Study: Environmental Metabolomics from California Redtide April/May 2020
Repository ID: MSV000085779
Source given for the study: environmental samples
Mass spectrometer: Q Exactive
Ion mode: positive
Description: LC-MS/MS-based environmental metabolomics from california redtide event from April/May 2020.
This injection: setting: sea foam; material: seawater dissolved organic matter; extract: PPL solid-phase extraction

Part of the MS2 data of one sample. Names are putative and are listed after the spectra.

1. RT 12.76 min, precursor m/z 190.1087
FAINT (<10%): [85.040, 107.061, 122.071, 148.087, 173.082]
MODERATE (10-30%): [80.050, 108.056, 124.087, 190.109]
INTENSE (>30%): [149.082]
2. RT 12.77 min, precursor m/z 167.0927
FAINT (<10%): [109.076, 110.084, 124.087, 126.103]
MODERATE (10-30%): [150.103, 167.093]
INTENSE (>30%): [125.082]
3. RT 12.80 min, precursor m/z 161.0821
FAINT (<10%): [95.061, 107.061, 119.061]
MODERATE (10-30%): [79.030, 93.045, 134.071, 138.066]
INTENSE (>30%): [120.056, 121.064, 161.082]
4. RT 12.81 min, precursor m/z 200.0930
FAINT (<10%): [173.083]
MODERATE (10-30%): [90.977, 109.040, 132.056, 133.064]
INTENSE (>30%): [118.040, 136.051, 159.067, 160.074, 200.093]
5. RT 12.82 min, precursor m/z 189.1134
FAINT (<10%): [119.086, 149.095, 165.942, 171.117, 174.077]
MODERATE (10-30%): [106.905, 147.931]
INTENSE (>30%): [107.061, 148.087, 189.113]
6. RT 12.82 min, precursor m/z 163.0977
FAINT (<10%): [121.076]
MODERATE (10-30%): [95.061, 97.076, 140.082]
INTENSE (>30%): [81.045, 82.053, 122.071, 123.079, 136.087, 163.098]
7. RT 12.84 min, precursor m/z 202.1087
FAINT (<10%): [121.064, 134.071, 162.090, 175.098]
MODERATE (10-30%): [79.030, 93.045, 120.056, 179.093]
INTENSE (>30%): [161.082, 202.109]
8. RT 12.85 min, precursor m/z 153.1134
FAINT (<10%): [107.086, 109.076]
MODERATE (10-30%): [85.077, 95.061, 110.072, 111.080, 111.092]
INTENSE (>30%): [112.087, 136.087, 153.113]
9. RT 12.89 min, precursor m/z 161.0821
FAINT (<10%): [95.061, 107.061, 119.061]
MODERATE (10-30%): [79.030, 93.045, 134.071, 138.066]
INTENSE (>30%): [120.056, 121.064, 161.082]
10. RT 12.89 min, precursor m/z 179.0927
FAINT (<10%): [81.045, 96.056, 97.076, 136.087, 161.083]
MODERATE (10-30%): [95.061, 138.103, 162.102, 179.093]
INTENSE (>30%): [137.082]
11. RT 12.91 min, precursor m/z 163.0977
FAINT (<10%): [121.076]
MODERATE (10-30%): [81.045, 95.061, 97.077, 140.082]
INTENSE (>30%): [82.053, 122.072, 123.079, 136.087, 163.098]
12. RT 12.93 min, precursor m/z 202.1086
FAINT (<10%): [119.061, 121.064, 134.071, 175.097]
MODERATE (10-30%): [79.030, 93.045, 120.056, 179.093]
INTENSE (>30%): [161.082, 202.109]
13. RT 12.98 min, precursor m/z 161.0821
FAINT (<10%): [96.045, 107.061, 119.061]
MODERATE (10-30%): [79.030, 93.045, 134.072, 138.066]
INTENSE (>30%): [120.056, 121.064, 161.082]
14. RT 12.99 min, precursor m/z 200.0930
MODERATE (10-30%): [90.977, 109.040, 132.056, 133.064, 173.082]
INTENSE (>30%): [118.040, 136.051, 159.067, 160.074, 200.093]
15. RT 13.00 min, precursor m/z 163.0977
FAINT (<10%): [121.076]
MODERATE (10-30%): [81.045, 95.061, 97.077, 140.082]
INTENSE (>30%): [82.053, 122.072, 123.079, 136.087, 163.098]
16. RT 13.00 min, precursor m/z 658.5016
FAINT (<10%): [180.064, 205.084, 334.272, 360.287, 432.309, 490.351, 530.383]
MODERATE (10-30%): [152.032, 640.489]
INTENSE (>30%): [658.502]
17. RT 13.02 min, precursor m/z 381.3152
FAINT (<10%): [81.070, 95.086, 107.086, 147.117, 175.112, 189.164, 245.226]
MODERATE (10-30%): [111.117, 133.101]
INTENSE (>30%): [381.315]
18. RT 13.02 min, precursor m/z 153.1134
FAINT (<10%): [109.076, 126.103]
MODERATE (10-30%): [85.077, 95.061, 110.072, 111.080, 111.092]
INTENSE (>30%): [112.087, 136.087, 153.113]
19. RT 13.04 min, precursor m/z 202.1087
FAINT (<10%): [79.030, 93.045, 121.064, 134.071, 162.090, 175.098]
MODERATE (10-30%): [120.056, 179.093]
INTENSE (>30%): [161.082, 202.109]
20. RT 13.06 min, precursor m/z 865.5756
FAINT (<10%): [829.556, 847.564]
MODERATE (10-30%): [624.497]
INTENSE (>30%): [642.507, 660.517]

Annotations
1 (190.1087): Composition C9H12N5+; not identified further.
Peak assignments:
190.109: C9H12N5+ (precursor)
173.082: C9H9N4+ (NH3 lost)
149.082: C7H9N4+ (C2H3N lost)
148.087: C8H10N3+ (CH2N2 lost)
124.087: C6H10N3+ (C3H2N2 lost)
122.071: C6H8N3+ (C3H4N2 lost)
108.056: C5H6N3+ (C4H6N2 lost)
107.061: C6H7N2+ (C3H5N3 lost)
80.050: C5H6N+
2 (167.0927): Likely formula C7H10N4O ([M+H]+, ion C7H11N4O+). Likely class: Organonitrogen compounds.
Peak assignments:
167.093: C7H11N4O+ (precursor)
125.082: C5H9N4+ (C2H2O lost)
124.087: C6H10N3+ (HNCO lost)
109.076: C6H9N2+ (CH2N2O lost)
Candidates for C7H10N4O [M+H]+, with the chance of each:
CC(=O)Nc1nc(C)nc(C)n1 (in silico), p=0.06
CC(=O)Nc1nnc(C)c(C)n1 (in silico), p=0.05
N-[6-(methylamino)pyrimidin-4-yl]acetamide, CNc1cc(NC(C)=O)ncn1, p=0.04
not listed, p=0.85
3 (161.0821): Composition C8H9N4+; not identified further. Estimated probability 1.00.
Peak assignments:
161.082: C8H9N4+ (precursor)
134.071: C7H8N3+ (HCN lost)
121.064: C6H7N3+•
120.056: C6H6N3+ (C2H3N lost)
119.061: C7H7N2+ (CH2N2 lost)
107.061: C6H7N2+ (C2H2N2 lost)
95.061: C5H7N2+ (C3H2N2 lost)
93.045: C5H5N2+ (C3H4N2 lost)
79.030: C4H3N2+ (C4H6N2 lost)
4 (200.0930): Composition C10H10N5+; not identified further.
Peak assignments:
200.093: C10H10N5+ (precursor)
173.083: C9H9N4+ (HCN lost)
160.074: C8H8N4+•
159.067: C8H7N4+ (C2H3N lost)
133.064: C7H7N3+•
132.056: C7H6N3+ (C3H4N2 lost)
118.040: C6H4N3+ (C4H6N2 lost)
5 (189.1134): Composition C10H13N4+; not identified further. Estimated probability 0.99.
Peak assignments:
189.113: C10H13N4+ (precursor)
148.087: C8H10N3+ (C2H3N lost)
107.061: C6H7N2+ (C4H6N2 lost)
6 (163.0977): Composition C8H11N4+; not identified further. Estimated probability 1.00.
Peak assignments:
163.098: C8H11N4+ (precursor)
136.087: C7H10N3+ (HCN lost)
122.071: C6H8N3+ (C2H3N lost)
121.076: C7H9N2+ (CH2N2 lost)
97.076: C5H9N2+ (C3H2N2 lost)
95.061: C5H7N2+ (C3H4N2 lost)
81.045: C4H5N2+ (C4H6N2 lost)
7 (202.1087): Composition C10H12N5+; not identified further. Estimated probability 0.99.
Peak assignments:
202.109: C10H12N5+ (precursor)
161.082: C8H9N4+ (C2H3N lost)
134.071: C7H8N3+ (C3H4N2 lost)
120.056: C6H6N3+ (C4H6N2 lost)
93.045: C5H5N2+
79.030: C4H3N2+
8 (153.1134): Composition C7H13N4+; not identified further.
Peak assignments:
153.113: C7H13N4+ (precursor)
136.087: C7H10N3+ (NH3 lost)
112.087: C5H10N3+ (C2H3N lost)
111.092: C6H11N2+ (CH2N2 lost)
110.072: C5H8N3+ (C2H5N lost)
109.076: C6H9N2+ (CH4N2 lost)
95.061: C5H7N2+ (C2H6N2 lost)
85.077: C4H9N2+ (C3H4N2 lost)
9 (161.0821): Composition C8H9N4+; not identified further. Estimated probability 1.00.
Peak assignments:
161.082: C8H9N4+ (precursor)
134.071: C7H8N3+ (HCN lost)
121.064: C6H7N3+•
120.056: C6H6N3+ (C2H3N lost)
119.061: C7H7N2+ (CH2N2 lost)
107.061: C6H7N2+ (C2H2N2 lost)
95.061: C5H7N2+ (C3H2N2 lost)
93.045: C5H5N2+ (C3H4N2 lost)
79.030: C4H3N2+ (C4H6N2 lost)
10 (179.0927): Composition C8H11N4O+; not identified further.
Peak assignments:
179.093: C8H11N4O+ (precursor)
161.083: C8H9N4+ (H2O lost)
137.082: C6H9N4+ (C2H2O lost)
136.087: C7H10N3+ (HNCO lost)
97.076: C5H9N2+ (C3H2N2O lost)
96.056: C4H6N3+ (C4H5NO lost)
95.061: C5H7N2+ (C3H4N2O lost)
81.045: C4H5N2+ (C4H6N2O lost)
11 (163.0977): Composition C8H11N4+; not identified further.
Peak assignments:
163.098: C8H11N4+ (precursor)
136.087: C7H10N3+ (HCN lost)
122.072: C6H8N3+ (C2H3N lost)
121.076: C7H9N2+ (CH2N2 lost)
97.077: C5H9N2+ (C3H2N2 lost)
95.061: C5H7N2+ (C3H4N2 lost)
81.045: C4H5N2+ (C4H6N2 lost)
12 (202.1086): Composition C10H12N5+; not identified further.
Peak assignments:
202.109: C10H12N5+ (precursor)
175.097: C9H11N4+ (HCN lost)
161.082: C8H9N4+ (C2H3N lost)
134.071: C7H8N3+ (C3H4N2 lost)
120.056: C6H6N3+ (C4H6N2 lost)
93.045: C5H5N2+
79.030: C4H3N2+
13 (161.0821): Composition C8H9N4+; not identified further. Estimated probability 1.00.
Peak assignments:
161.082: C8H9N4+ (precursor)
134.072: C7H8N3+ (HCN lost)
121.064: C6H7N3+•
120.056: C6H6N3+ (C2H3N lost)
119.061: C7H7N2+ (CH2N2 lost)
107.061: C6H7N2+ (C2H2N2 lost)
93.045: C5H5N2+ (C3H4N2 lost)
79.030: C4H3N2+ (C4H6N2 lost)
14 (200.0930): Composition C10H10N5+; not identified further. Estimated probability 0.93.
Peak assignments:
200.093: C10H10N5+ (precursor)
173.082: C9H9N4+ (HCN lost)
160.074: C8H8N4+•
159.067: C8H7N4+ (C2H3N lost)
133.064: C7H7N3+•
132.056: C7H6N3+ (C3H4N2 lost)
118.040: C6H4N3+ (C4H6N2 lost)
15 (163.0977): Composition C8H11N4+; not identified further. Estimated probability 1.00.
Peak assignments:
163.098: C8H11N4+ (precursor)
136.087: C7H10N3+ (HCN lost)
122.072: C6H8N3+ (C2H3N lost)
121.076: C7H9N2+ (CH2N2 lost)
97.077: C5H9N2+ (C3H2N2 lost)
95.061: C5H7N2+ (C3H4N2 lost)
81.045: C4H5N2+ (C4H6N2 lost)
16 (658.5016): No confident match or formula.
17 (381.3152): Composition C27H41O+; not identified further. Likely class: Steroids and steroid derivatives. Estimated probability 1.00.
Peak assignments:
381.315: C27H41O+ (precursor)
245.226: C18H29+
189.164: C14H21+
175.112: C12H15O+
111.117: C8H15+
107.086: C8H11+
95.086: C7H11+
81.070: C6H9+
18 (153.1134): Composition C7H13N4+; not identified further. Estimated probability 1.00.
Peak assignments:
153.113: C7H13N4+ (precursor)
136.087: C7H10N3+ (NH3 lost)
112.087: C5H10N3+ (C2H3N lost)
111.092: C6H11N2+ (CH2N2 lost)
110.072: C5H8N3+ (C2H5N lost)
109.076: C6H9N2+ (CH4N2 lost)
95.061: C5H7N2+ (C2H6N2 lost)
85.077: C4H9N2+ (C3H4N2 lost)
19 (202.1087): Composition C10H12N5+; not identified further. Estimated probability 1.00.
Peak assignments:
202.109: C10H12N5+ (precursor)
175.098: C9H11N4+ (HCN lost)
161.082: C8H9N4+ (C2H3N lost)
134.071: C7H8N3+ (C3H4N2 lost)
120.056: C6H6N3+ (C4H6N2 lost)
93.045: C5H5N2+
79.030: C4H3N2+
20 (865.5756): No confident match or formula.
